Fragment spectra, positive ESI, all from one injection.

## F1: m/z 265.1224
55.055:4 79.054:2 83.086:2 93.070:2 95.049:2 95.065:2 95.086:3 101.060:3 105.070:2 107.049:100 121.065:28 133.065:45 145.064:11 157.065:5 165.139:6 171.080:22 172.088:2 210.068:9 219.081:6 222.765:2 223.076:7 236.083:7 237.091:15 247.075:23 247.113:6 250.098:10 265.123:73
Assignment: Ion formula C18H17O2+; adduct and structure open. Confidence 1.00. Retention time: 3.2 min.
Annotated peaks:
265.123 C18H17O2+ precursor
237.091 C16H13O2+ (loss of C2H4)
223.076 C15H11O2+ (loss of C3H6)
219.081 C16H11O+ (loss of C2H6O)
171.080 C12H11O+ (loss of C6H6O)
157.065 C11H9O+
145.064 C10H9O+
133.065 C9H9O+
121.065 C8H9O+
107.049 C7H7O+
Candidates, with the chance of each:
5,6,11,12-tetrahydrochrysene-2,8-diol, Oc1ccc2c(c1)CCC1=C2CCc2cc(O)ccc21 as [M+H]+, p=0.06
3'-methyl-2,2'-spirobi[1,3-dihydroindene]-1',5,5'-triol, CC1c2cc(O)ccc2C(O)C12Cc1ccc(O)cc1C2 as [M+H-H2O]+, p=0.04
something else, p=0.90

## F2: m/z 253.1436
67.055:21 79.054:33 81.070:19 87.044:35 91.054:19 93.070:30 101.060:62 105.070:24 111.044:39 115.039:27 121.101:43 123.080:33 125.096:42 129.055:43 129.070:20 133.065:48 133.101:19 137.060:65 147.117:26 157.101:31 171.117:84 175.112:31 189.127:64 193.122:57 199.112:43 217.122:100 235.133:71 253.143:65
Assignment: Ion formula C14H21O4+; adduct and structure open. Confidence 1.00. Retention time: 3.1 min.
Annotated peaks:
253.143 C14H21O4+ precursor
235.133 C14H19O3+ (loss of H2O)
217.122 C14H17O2+ (loss of 2 H2O)
199.112 C14H15O+ (loss of 3 H2O)
193.122 C12H17O2+ (loss of C2H4O2)
189.127 C13H17O+ (loss of CH2O2 + H2O)
175.112 C12H15O+ (loss of C2H6O3)
171.117 C13H15+ (loss of CH6O4)
157.101 C12H13+ (loss of C2H8O4)
147.117 C11H15+
137.060 C8H9O2+
133.101 C10H13+
133.065 C9H9O+
129.070 C10H9+
129.055 C6H9O3+
125.096 C8H13O+
123.080 C8H11O+
115.039 C5H7O3+
111.044 C6H7O2+
105.070 C8H9+
101.060 C5H9O2+
93.070 C7H9+
91.054 C7H7+
87.044 C4H7O2+
81.070 C6H9+
79.054 C6H7+
67.055 C5H7+

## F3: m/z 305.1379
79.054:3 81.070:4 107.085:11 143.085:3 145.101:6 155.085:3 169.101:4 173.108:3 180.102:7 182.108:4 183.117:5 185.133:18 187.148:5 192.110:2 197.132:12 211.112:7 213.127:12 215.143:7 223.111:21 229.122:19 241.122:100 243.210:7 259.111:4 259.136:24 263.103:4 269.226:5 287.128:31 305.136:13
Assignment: Ion formula C17H21O5+; adduct and structure open. Confidence 1.00. Retention time: 3.2 min.
Annotated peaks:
305.136 C17H21O5+ precursor
287.128 C17H19O4+ (loss of H2O)
241.122 C16H17O2+ (loss of CH2O2 + H2O)
229.122 C15H17O2+ (loss of C2H4O3)
223.111 C16H15O+ (loss of CH6O4)
215.143 C15H19O+ (loss of C2H2O4)
213.127 C15H17O+ (loss of C2H4O4)
211.112 C15H15O+ (loss of C2H6O4)
197.132 C15H17+
187.148 C14H19+
185.133 C14H17+
183.117 C14H15+
145.101 C11H13+
107.085 C8H11+
81.070 C6H9+

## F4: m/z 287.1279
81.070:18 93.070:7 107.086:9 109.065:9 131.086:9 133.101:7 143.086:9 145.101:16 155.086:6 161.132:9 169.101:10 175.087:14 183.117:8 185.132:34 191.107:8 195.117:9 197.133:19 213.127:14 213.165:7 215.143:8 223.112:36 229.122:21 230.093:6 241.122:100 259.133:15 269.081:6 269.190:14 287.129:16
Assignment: Ion formula C17H19O4+; adduct and structure open. Confidence 0.96. Retention time: 3.2 min.
Annotated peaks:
287.129 C17H19O4+ precursor
259.133 C16H19O3+ (loss of CO)
241.122 C16H17O2+ (loss of CH2O2)
229.122 C15H17O2+ (loss of C2H2O2)
223.112 C16H15O+ (loss of CH2O2 + H2O)
215.143 C15H19O+ (loss of C2O3)
213.127 C15H17O+ (loss of C2H2O3)
197.133 C15H17+ (loss of C2H2O4)
195.117 C15H15+ (loss of C2H4O4)
191.107 C12H15O2+ (loss of C5H4O2)
185.132 C14H17+
183.117 C14H15+
169.101 C13H13+
155.086 C12H11+
145.101 C11H13+
143.086 C11H11+
133.101 C10H13+
131.086 C10H11+
109.065 C7H9O+
107.086 C8H11+
93.070 C7H9+
81.070 C6H9+

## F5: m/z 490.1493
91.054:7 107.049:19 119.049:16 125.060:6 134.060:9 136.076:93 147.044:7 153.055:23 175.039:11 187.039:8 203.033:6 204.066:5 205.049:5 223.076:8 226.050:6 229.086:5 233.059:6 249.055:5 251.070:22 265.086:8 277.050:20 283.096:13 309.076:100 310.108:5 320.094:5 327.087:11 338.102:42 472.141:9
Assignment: Ion formula C27H24NO8+; adduct and structure open. Confidence 0.91. Retention time: 3.3 min.
Annotated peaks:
338.102 C19H16NO5+
327.087 C18H15O6+
310.108 C18H16NO4+
309.076 C18H13O5+
283.096 C17H15O4+
277.050 C17H9O4+
265.086 C17H13O3+
251.070 C16H11O3+
249.055 C16H9O3+
233.059 C16H9O2+
229.086 C14H13O3+
226.050 C13H8NO3+
223.076 C15H11O2+
205.049 C11H9O4+
204.066 C11H10NO3+
187.039 C11H7O3+
175.039 C10H7O3+
153.055 C8H9O3+
147.044 C9H7O2+
136.076 C8H10NO+
134.060 C8H8NO+
125.060 C7H9O2+
119.049 C8H7O+
107.049 C7H7O+
91.054 C7H7+

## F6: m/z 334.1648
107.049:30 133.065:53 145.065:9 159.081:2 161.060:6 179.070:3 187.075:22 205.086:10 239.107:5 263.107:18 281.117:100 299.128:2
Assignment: Ion formula C18H24NO5+; adduct and structure open. Confidence 1.00. Retention time: 3.3 min.
Annotated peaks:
281.117 C18H17O3+ (loss of 2 H2O + NH3)
263.107 C18H15O2+ (loss of H9NO3)
239.107 C16H15O2+ (loss of C2H9NO3)
205.086 C12H13O3+
187.075 C12H11O2+
161.060 C10H9O2+
145.065 C10H9O+
133.065 C9H9O+
107.049 C7H7O+

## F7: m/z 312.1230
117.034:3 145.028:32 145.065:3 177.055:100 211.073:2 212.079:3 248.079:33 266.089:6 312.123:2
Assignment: Ion formula C18H18NO4+; adduct and structure open. Confidence 1.00. Retention time: 3.2 min.
Annotated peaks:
312.123 C18H18NO4+ precursor
177.055 C10H9O3+
145.028 C9H5O2+

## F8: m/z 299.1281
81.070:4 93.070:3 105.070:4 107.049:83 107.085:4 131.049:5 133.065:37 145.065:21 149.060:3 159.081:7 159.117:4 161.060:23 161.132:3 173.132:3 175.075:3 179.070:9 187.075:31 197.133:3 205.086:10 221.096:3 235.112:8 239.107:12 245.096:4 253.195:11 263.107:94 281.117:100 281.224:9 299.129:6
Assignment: C18H18O4, [M+H]+: Enterolactone or an isomer (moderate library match). O=C1OCC(Cc2cccc(O)c2)C1Cc1cccc(O)c1. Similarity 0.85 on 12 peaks. Retention time: 3.3 min.
Annotated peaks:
299.129 C18H19O4+ precursor
281.117 C18H17O3+ (loss of H2O)
263.107 C18H15O2+ (loss of 2 H2O)
239.107 C16H15O2+ (loss of C2H4O2)
235.112 C17H15O+ (loss of CH2O2 + H2O)
205.086 C12H13O3+ (loss of C6H6O)
187.075 C12H11O2+
179.070 C10H11O3+
161.060 C10H9O2+
159.081 C11H11O+
149.060 C9H9O2+
145.065 C10H9O+
133.065 C9H9O+
107.049 C7H7O+

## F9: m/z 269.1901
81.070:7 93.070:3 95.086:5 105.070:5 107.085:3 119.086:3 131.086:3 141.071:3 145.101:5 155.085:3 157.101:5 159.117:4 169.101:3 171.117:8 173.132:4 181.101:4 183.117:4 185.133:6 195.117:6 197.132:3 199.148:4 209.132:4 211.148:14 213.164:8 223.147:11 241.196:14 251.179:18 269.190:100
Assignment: Ion formula C19H25O+; adduct and structure open. Confidence 1.00. Retention time: 3.1 min.
Annotated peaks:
269.190 C19H25O+ precursor
251.179 C19H23+ (loss of H2O)
241.196 C18H25+ (loss of CO)
223.147 C17H19+ (loss of C2H6O)
213.164 C16H21+ (loss of C3H4O)
211.148 C16H19+ (loss of C3H6O)
209.132 C16H17+ (loss of C3H8O)
199.148 C15H19+ (loss of C4H6O)
197.132 C15H17+ (loss of C4H8O)
195.117 C15H15+ (loss of C4H10O)
185.133 C14H17+ (loss of C5H8O)
183.117 C14H15+ (loss of C5H10O)
181.101 C14H13+ (loss of C5H12O)
173.132 C13H17+ (loss of C6H8O)
171.117 C13H15+ (loss of C6H10O)
169.101 C13H13+
159.117 C12H15+
157.101 C12H13+
155.085 C12H11+
145.101 C11H13+
141.071 C11H9+
131.086 C10H11+
119.086 C9H11+
107.085 C8H11+
105.070 C8H9+
95.086 C7H11+
93.070 C7H9+
81.070 C6H9+

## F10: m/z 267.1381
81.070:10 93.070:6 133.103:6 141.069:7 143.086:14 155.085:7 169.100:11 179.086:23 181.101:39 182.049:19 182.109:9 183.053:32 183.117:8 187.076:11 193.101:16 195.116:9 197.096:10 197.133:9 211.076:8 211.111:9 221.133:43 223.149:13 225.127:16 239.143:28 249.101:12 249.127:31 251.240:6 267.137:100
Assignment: Ion formula C18H19O2+; adduct and structure open. Confidence 1.00. Retention time: 3.0 min.
Annotated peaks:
267.137 C18H19O2+ precursor
249.127 C18H17O+ (loss of H2O)
239.143 C17H19O+ (loss of CO)
225.127 C16H17O+ (loss of C2H2O)
223.149 C17H19+ (loss of CO2)
221.133 C17H17+ (loss of CH2O2)
211.111 C15H15O+ (loss of C3H4O)
197.133 C15H17+ (loss of C3H2O2)
197.096 C14H13O+ (loss of C4H6O)
195.116 C15H15+ (loss of C3H4O2)
193.101 C15H13+ (loss of C3H6O2)
187.076 C12H11O2+ (loss of C6H8)
183.117 C14H15+ (loss of C4H4O2)
182.109 C14H14+•
181.101 C14H13+ (loss of C4H6O2)
179.086 C14H11+ (loss of C4H8O2)
169.100 C13H13+ (loss of C5H6O2)
155.085 C12H11+
143.086 C11H11+
141.069 C11H9+
93.070 C7H9+
81.070 C6H9+

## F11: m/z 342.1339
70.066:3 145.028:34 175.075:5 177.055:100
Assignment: Ion formula C19H20NO5+; adduct and structure open. Confidence 1.00. Retention time: 3.2 min.
Annotated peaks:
177.055 C10H9O3+
175.075 C11H11O2+
145.028 C9H5O2+

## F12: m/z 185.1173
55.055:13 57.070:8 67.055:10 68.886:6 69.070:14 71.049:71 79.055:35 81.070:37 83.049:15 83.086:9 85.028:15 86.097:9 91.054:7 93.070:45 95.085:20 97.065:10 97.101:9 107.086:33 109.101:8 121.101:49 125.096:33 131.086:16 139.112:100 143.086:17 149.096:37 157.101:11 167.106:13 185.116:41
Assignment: Ion formula C10H17O3+; adduct and structure open. Confidence 1.00. Retention time: 3.0 min.
Annotated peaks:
185.116 C10H17O3+ precursor
167.106 C10H15O2+ (loss of H2O)
149.096 C10H13O+ (loss of 2 H2O)
139.112 C9H15O+ (loss of CH2O2)
131.086 C10H11+ (loss of 3 H2O)
125.096 C8H13O+ (loss of C2H4O2)
109.101 C8H13+ (loss of C2H4O3)
107.086 C8H11+ (loss of C2H6O3)
97.101 C7H13+ (loss of C3H4O3)
97.065 C6H9O+ (loss of C4H8O2)
95.085 C7H11+ (loss of C3H6O3)
93.070 C7H9+ (loss of C3H8O3)
91.054 C7H7+ (loss of C3H10O3)
85.028 C4H5O2+
83.086 C6H11+
83.049 C5H7O+
81.070 C6H9+
79.055 C6H7+
71.049 C4H7O+
69.070 C5H9+
67.055 C5H7+
57.070 C4H9+
55.055 C4H7+

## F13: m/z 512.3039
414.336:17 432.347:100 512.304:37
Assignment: Ion formula C27H46NO6S+; adduct and structure open. Class: Steroids and steroid derivatives. Confidence 0.94. Retention time: 3.4 min.
Annotated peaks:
512.304 C27H46NO6S+ precursor
432.347 C27H46NO3+ (loss of SO3)
414.336 C27H44NO2+ (loss of H2O4S)

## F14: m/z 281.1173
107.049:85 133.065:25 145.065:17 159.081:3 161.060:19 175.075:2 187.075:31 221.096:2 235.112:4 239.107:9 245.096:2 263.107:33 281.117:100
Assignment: Ion formula C18H17O3+; adduct and structure open. Confidence 1.00. Retention time: 3.3 min.
Annotated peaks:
281.117 C18H17O3+ precursor
263.107 C18H15O2+ (loss of H2O)
239.107 C16H15O2+ (loss of C2H2O)
235.112 C17H15O+ (loss of CH2O2)
187.075 C12H11O2+ (loss of C6H6O)
161.060 C10H9O2+
159.081 C11H11O+
145.065 C10H9O+
133.065 C9H9O+
107.049 C7H7O+

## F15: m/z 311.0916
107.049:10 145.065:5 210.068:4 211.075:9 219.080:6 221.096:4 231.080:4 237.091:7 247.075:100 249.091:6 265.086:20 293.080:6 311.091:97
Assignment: Ion C18H15O5+, likely [M+H]+ of C18H14O5; structure open. Confidence 0.97. Retention time: 3.2 min.
Annotated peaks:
311.091 C18H15O5+ precursor
293.080 C18H13O4+ (loss of H2O)
265.086 C17H13O3+ (loss of CH2O2)
249.091 C17H13O2+ (loss of CH2O3)
247.075 C17H11O2+ (loss of CH2O2 + H2O)
237.091 C16H13O2+ (loss of C2H2O3)
219.080 C16H11O+ (loss of C2H4O4)
211.075 C14H11O2+
145.065 C10H9O+
107.049 C7H7O+

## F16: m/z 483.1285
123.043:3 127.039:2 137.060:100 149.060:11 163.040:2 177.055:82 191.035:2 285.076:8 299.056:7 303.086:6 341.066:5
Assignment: Ion C25H23O10+, likely [M+H]+ of C25H22O10; structure open. Confidence 0.96. Retention time: 3.3 min.
Annotated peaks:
341.066 C18H13O7+
303.086 C16H15O6+
285.076 C16H13O5+
177.055 C10H9O3+
149.060 C9H9O2+
137.060 C8H9O2+

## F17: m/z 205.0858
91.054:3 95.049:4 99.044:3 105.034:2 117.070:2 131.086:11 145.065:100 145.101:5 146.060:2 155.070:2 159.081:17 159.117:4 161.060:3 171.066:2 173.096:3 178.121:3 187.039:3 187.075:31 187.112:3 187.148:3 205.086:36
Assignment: Ion formula C12H13O3+; adduct and structure open. Confidence 1.00. Retention time: 3.3 min.
Annotated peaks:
205.086 C12H13O3+ precursor
187.075 C12H11O2+ (loss of H2O)
159.081 C11H11O+ (loss of CH2O2)
145.065 C10H9O+ (loss of C2H4O2)
131.086 C10H11+ (loss of C2H2O3)

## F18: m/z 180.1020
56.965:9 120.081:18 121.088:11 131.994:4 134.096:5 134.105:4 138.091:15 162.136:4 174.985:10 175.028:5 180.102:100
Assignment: Ion formula C10H14NO2+; adduct and structure open. Confidence 1.00. Retention time: 3.2 min.
Annotated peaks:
180.102 C10H14NO2+ precursor
138.091 C8H12NO+ (loss of C2H2O)
134.096 C9H12N+ (loss of CH2O2)
120.081 C8H10N+ (loss of C2H4O2)

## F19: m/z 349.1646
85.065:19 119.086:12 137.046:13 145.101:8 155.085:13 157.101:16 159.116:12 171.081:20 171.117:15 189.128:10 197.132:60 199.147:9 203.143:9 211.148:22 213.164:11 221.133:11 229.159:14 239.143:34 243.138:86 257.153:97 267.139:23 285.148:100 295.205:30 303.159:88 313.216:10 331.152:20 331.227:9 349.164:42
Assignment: Ion C19H25O6+, likely [M+H]+ of C19H24O6; structure open. Confidence 0.86. Retention time: 3.4 min.
Annotated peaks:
349.164 C19H25O6+ precursor
303.159 C18H23O4+ (loss of CH2O2)
285.148 C18H21O3+ (loss of CH2O2 + H2O)
267.139 C18H19O2+ (loss of CH6O4)
257.153 C17H21O2+ (loss of C2H4O4)
243.138 C16H19O2+
239.143 C17H19O+
229.159 C16H21O+
221.133 C17H17+
213.164 C16H21+
211.148 C16H19+
203.143 C14H19O+
199.147 C15H19+
197.132 C15H17+
189.128 C13H17O+
171.117 C13H15+
171.081 C12H11O+
159.116 C12H15+
157.101 C12H13+
155.085 C12H11+
145.101 C11H13+
119.086 C9H11+
85.065 C5H9O+

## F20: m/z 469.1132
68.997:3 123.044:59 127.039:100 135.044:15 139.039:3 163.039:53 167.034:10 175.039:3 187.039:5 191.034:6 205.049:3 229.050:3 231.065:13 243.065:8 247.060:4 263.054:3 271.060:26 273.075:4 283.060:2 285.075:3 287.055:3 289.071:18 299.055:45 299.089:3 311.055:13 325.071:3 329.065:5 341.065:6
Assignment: Ion C24H21O10+, likely [M+H]+ of C24H20O10; structure open. Confidence 0.92. Retention time: 3.0 min.
Annotated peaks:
341.065 C18H13O7+
329.065 C17H13O7+
311.055 C17H11O6+
299.055 C16H11O6+
289.071 C15H13O6+
271.060 C15H11O5+
243.065 C14H11O4+
231.065 C13H11O4+
191.034 C10H7O4+
187.039 C11H7O3+
167.034 C8H7O4+
163.039 C9H7O3+
135.044 C8H7O2+
127.039 C6H7O3+
123.044 C7H7O2+

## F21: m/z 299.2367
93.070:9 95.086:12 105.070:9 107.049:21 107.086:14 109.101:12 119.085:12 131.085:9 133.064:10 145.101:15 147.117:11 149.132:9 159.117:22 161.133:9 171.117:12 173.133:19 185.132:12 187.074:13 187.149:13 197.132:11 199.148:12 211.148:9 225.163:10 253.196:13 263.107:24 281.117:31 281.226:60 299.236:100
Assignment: Ion formula C21H31O+; adduct and structure open. Class: Steroids and steroid derivatives. Confidence 1.00. Retention time: 3.3 min.
Annotated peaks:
299.236 C21H31O+ precursor
281.226 C21H29+ (loss of H2O)
253.196 C19H25+ (loss of C2H6O)
225.163 C17H21+ (loss of C4H10O)
211.148 C16H19+ (loss of C5H12O)
199.148 C15H19+
197.132 C15H17+
185.132 C14H17+
173.133 C13H17+
171.117 C13H15+
161.133 C12H17+
159.117 C12H15+
149.132 C11H17+
147.117 C11H15+
145.101 C11H13+
133.064 C9H9O+
131.085 C10H11+
119.085 C9H11+
109.101 C8H13+
107.086 C8H11+
107.049 C7H7O+
105.070 C8H9+
95.086 C7H11+
93.070 C7H9+
Candidates, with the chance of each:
5beta-pregnan-3,20-dione, CC(=O)C1CCC2C3CCC4CC(=O)CCC4(C)C3CCC12C as [M+H-H2O]+, p=0.43
CC(=O)C1CCC2C3C=CC4=CCCCC4(C)C3CCC12C as [M+H]+, p=0.11
something else, p=0.46

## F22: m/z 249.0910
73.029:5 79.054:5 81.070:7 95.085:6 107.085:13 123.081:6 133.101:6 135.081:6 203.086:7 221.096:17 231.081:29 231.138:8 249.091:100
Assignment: Ion formula C17H13O2+; adduct and structure open. Confidence 0.99. Retention time: 3.4 min.
Annotated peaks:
249.091 C17H13O2+ precursor
231.081 C17H11O+ (loss of H2O)
221.096 C16H13O+ (loss of CO)
203.086 C16H11+ (loss of CH2O2)
79.054 C6H7+
73.029 C3H5O2+

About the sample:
Source given for the study: environmental samples
Acquired on: Q Exactive
Method: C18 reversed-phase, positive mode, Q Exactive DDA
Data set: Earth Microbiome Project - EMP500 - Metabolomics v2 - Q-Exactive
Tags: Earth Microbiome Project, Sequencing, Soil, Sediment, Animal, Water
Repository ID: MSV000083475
